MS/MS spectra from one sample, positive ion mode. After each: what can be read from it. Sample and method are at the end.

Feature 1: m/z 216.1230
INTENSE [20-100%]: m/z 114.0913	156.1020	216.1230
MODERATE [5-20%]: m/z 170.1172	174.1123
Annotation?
Likely formula C10H17NO4 ([M+H]+, ion C10H18NO4+). Likely class: Carboxylic acids and derivatives. RT = 8.0 min.
Annotated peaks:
- 114.0913 C6H12NO+
- 156.1020 C8H14NO2+ (loss of C2H4O2)
- 170.1172 C9H16NO2+ (loss of CH2O2)
- 174.1123 C8H16NO3+ (loss of C2H2O)
- 216.1230 precursor

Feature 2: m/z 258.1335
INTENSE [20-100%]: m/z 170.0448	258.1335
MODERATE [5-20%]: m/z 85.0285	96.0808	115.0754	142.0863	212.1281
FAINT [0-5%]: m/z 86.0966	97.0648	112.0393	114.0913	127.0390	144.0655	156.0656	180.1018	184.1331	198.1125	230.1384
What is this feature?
Composition C12H20NO5+; not identified further. RT = 8.2 min.
Annotated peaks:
- 85.0285 C4H5O2+
- 86.0966 C5H12N+
- 96.0808 C6H10N+
- 97.0648 C6H9O+
- 112.0393 C5H6NO2+
- 114.0913 C6H12NO+
- 115.0754 C6H11O2+
- 127.0390 C6H7O3+
- 142.0863 C7H12NO2+
- 144.0655 C6H10NO3+
- 156.0656 C7H10NO3+
- 170.0448 C7H8NO4+ (loss of C5H12O)
- 180.1018 C10H14NO2+ (loss of C2H6O3)
- 184.1331 C10H18NO2+ (loss of C2H2O3)
- 198.1125 C10H16NO3+ (loss of C2H4O2)
- 212.1281 C11H18NO3+ (loss of CH2O2)
- 230.1384 C11H20NO4+ (loss of CO)
- 258.1335 precursor

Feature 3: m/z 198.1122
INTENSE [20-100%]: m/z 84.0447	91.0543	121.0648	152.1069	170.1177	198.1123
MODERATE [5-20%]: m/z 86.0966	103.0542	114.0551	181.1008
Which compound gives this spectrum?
Composition C10H16NO3+; not identified further. RT = 8.2 min.
Annotated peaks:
- 84.0447 C4H6NO+
- 86.0966 C5H12N+
- 91.0543 C7H7+
- 103.0542 C8H7+ (loss of C2H9NO3)
- 114.0551 C5H8NO2+ (loss of C5H8O)
- 121.0648 C8H9O+ (loss of C2H7NO2)
- 152.1069 C9H14NO+ (loss of CH2O2)
- 170.1177 C9H16NO2+ (loss of CO)
- 198.1123 precursor

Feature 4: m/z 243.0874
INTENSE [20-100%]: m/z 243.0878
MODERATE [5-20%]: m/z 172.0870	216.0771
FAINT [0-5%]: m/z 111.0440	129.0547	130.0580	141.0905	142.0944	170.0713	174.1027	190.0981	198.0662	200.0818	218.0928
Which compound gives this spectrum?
Level 2: lumichrome | C12H10N4O2 | [M+H]+ | Cc1cc2nc3[nH]c(=O)[nH]c(=O)c3nc2cc1C. Belongs to Organoheterocyclic compounds / Pteridines and derivatives. RT = 8.1 min.
Annotated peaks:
- 172.0870 C10H10N3+ (loss of C2HNO2)
- 198.0662 C11H8N3O+ (loss of CH3NO)
- 200.0818 C11H10N3O+ (loss of HNCO)
- 216.0771 C11H10N3O2+ (loss of HCN)
- 243.0878 precursor

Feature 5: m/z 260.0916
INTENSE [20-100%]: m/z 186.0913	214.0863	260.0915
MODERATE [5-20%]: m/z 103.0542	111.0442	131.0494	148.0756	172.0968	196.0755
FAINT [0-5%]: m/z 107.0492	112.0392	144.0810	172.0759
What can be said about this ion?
Likely formula C14H13NO4 ([M+H]+, ion C14H14NO4+). RT = 8.1 min.
Structure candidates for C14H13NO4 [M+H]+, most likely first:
- 2-(furan-2-carbonylamino)-3-phenylpropanoic acid, O=C(NC(Cc1ccccc1)C(=O)O)c1ccco1: 20%
- 2-(3-methyl-2,5-dioxopyrrol-1-yl)-3-phenylpropanoic acid, CC1=CC(=O)N(C(Cc2ccccc2)C(=O)O)C1=O: 8%
- something else: 72%
Annotated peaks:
- 103.0542 C8H7+
- 107.0492 C7H7O+
- 111.0442 C6H7O2+
- 112.0392 C5H6NO2+
- 131.0494 C9H7O+
- 144.0810 C10H10N+
- 148.0756 C9H10NO+
- 172.0759 C11H10NO+ (loss of C3H4O3)
- 186.0913 C12H12NO+ (loss of C2H2O3)
- 196.0755 C13H10NO+ (loss of CH2O2 + H2O)
- 214.0863 C13H12NO2+ (loss of CH2O2)
- 260.0915 precursor

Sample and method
Sample origin: Serratia plymuthica
Acquired on: Q-Exactive
Preparation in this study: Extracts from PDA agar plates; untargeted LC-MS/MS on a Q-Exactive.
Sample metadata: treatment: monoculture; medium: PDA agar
Project: Fusarium - Serratia Interaction
Tags: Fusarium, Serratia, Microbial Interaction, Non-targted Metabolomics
